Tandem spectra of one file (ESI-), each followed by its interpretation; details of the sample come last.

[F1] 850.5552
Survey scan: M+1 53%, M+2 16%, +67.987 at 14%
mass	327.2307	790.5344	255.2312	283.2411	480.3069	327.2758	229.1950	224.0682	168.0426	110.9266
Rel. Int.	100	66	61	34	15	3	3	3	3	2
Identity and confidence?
Head-group and chain ions give phosphatidylcholine: PC 16:0_22:6, C46H80NO8P, [M+HCOO]-. Elutes at 527 s. Energy setting: 25.
Peak assignments: 255.2312 C16H31O2-; 283.2411 C21H31-; 327.2307 C22H31O2-; 790.5344 C45H77NO8P-

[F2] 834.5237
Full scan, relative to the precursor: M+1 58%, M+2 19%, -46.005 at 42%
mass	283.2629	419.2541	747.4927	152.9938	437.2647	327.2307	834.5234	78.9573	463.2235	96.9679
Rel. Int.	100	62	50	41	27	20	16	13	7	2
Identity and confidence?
PS 18:0_22:6, C46H78NO10P, [M-H]-; phosphatidylserine by its class-specific fragments. Double-bond positions are not determined. Elutes at 530 s. Energy setting: 25.
Peak assignments: 152.9938 C3H6O5P-; 283.2629 C18H35O2-; 327.2307 C22H31O2-; 419.2541 C21H40O6P-; 437.2647 C21H42O7P-; 747.4927 C43H72O8P-; 834.5234 C46H77NO10P- (precursor)

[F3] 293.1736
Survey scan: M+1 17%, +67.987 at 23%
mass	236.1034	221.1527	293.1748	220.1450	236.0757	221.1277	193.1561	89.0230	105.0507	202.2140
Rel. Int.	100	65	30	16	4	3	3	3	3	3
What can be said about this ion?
C17H25O4-; most likely C17H26O4 as [M-H]-. No structure assigned. Elutes at 530 s. Energy setting: 25.
Peak assignments: 220.1450 C14H20O2-•; 221.1527 C14H21O2-; 236.1034 C13H16O4-•; 293.1748 C17H25O4- (precursor)
Structure candidates for C17H26O4 [M-H]-, most likely first: CC(C)(C)C1=CC(O)(CCC(=O)O)C=C(C(C)(C)C)C1=O, p=0.37; CCOC(=O)C1=CC(O)(C(C)(C)C)C(=O)C(C(C)(C)C)=C1, p=0.04; (3,5-ditert-butyl-4-hydroxyphenyl) 3-hydroxypropanoate, CC(C)(C)c1cc(OC(=O)CCO)cc(C(C)(C)C)c1O, p=0.04; none of these, p=0.55

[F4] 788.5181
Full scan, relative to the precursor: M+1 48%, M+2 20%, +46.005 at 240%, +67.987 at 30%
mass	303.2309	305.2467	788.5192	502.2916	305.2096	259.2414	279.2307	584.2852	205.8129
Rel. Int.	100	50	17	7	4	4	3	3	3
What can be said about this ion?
C45H75NO8P-; most likely C45H76NO8P as [M-H]-. No structure assigned. Likely class: Glycerophospholipids. Elutes at 530 s. Energy setting: 25.
Peak assignments: 303.2309 C20H31O2-; 305.2467 C20H33O2-; 502.2916 C25H45NO7P-; 788.5192 C45H75NO8P- (precursor)

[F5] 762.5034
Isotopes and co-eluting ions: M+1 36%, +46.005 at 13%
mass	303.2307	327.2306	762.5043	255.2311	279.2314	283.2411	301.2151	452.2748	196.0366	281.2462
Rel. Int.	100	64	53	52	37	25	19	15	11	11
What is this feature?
[M-H]- of PE 38:6, C43H74NO8P (rule-based lipid annotation). Elutes at 531 s. Energy setting: 25.
Peak assignments: 196.0366 C5H11NO5P-; 255.2311 C16H31O2-; 279.2314 C18H31O2-; 281.2462 C18H33O2-; 283.2411 C21H31-; 301.2151 C20H29O2-; 303.2307 C20H31O2-; 327.2306 C22H31O2-; 452.2748 C21H43NO7P-; 762.5043 C43H73NO8P- (precursor)

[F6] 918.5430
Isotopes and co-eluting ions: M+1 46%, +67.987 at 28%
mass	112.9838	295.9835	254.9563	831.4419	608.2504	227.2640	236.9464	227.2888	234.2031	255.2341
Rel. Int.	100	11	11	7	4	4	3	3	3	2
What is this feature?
Ion formula C48H82NNaO12P-; adduct and structure open. This ion alone may not settle the call. Elutes at 533 s. Energy setting: 25.
Peak assignments: 112.9838 C2H2NaO4-

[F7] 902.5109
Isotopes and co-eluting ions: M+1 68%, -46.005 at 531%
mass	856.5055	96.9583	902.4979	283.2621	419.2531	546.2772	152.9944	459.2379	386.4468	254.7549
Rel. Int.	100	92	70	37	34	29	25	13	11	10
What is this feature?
Ion formula C47H78NNaO12P-; adduct and structure open. This ion alone may not settle the call. Elutes at 533 s. Energy setting: 25.
Peak assignments: 283.2621 C18H35O2-; 459.2379 C29H33NO4-•; 546.2772 C24H46NNaO9P-; 856.5055 C46H76NNaO10P-

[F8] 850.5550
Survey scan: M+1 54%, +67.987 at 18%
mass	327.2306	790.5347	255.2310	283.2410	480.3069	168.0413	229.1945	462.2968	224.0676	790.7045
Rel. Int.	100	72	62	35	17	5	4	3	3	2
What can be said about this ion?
phosphatidylcholine; PC 16:0_22:6; C46H80NO8P; [M+HCOO]-. Elutes at 534 s. Energy setting: 25.
Peak assignments: 168.0413 C4H11NO4P-; 229.1945 C17H25-; 255.2310 C16H31O2-; 283.2410 C21H31-; 327.2306 C22H31O2-; 790.5347 C45H77NO8P-

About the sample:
Source: Mus musculus
Mass spectrometer: Thermo Q Exactive Plus Orbitrap
Treatment: high-fat diet
Time: 16 weeks
Material: liver
Method: negative mode, reversed phase C18
Genotype: wild type
This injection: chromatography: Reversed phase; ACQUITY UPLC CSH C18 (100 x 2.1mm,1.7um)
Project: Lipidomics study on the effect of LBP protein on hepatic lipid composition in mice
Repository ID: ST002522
